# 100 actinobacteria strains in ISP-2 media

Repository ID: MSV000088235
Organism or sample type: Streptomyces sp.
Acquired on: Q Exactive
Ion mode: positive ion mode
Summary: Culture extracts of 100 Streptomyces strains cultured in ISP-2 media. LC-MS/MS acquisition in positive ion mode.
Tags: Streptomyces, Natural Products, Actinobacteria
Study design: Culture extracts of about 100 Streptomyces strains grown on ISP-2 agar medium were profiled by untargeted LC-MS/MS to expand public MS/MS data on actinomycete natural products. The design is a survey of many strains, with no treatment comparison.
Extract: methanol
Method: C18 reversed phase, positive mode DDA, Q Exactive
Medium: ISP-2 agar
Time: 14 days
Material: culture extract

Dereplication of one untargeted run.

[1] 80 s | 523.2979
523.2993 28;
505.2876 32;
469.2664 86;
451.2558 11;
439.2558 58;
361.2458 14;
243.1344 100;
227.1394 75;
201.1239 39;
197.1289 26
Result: Likely formula C22H42N4O10 ([M+H]+, ion C22H43N4O10+). (p = 0.91).
Ranked candidates for C22H42N4O10 [M+H]+: CC(=O)N(O)CCCCCNC(=O)CCC(=O)N(O)CCCCCNCC1(O)OC(CO)C(O)C1O (in silico), p=12% | something else, p=88%

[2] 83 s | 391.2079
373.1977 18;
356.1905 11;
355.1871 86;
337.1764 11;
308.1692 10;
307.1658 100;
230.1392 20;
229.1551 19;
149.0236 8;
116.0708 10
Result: Fragment formulas: 355.1871 C17H27N2O6+, 307.1658 C16H23N2O4+. Likely formula C17H30N2O8 ([M+H]+, ion C17H31N2O8+). (p = 0.97).
Ranked candidates for C17H30N2O8 [M+H]+: CC(C)CC(NCC(=O)C(O)C(O)C(O)CO)C(=O)N1CCCC1C(=O)O (in silico), p=15% | something else, p=85%

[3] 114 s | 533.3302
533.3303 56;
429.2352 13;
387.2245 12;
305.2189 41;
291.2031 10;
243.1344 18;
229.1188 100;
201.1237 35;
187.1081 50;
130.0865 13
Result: Likely formula C23H44N6O8 ([M+H]+, ion C23H45N6O8+). (p = 1.00)

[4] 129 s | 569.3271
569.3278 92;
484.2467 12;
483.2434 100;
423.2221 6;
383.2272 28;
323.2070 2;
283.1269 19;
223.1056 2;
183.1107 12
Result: Likely formula C24H46N6O8 ([M+Na]+, ion C24H46N6NaO8+). Class: Fatty Acyls. (p = 0.99).
Ranked candidates for C24H46N6O8 [M+Na]+: CC(=O)N(O)CCCCCNC(=O)CCC(=O)N(O)CCCCCNC(=O)CCC(=O)N(O)CCCCN, p=49% | CC(=O)N(O)CCCCN=C(O)CCC(=O)N(O)CCCCCN=C(O)CCC(=O)N(O)CCCCCN, p=6% | something else, p=45%

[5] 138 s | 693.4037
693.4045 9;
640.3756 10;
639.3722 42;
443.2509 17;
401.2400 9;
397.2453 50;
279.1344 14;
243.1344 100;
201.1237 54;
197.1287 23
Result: Likely formula C30H56N6O12 ([M+H]+, ion C30H57N6O12+). (p = 0.97)

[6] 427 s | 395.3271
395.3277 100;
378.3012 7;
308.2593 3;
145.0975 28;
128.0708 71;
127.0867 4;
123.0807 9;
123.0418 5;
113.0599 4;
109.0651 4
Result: Likely formula C23H42N2O3 ([M+H]+, ion C23H43N2O3+). (p = 0.72)
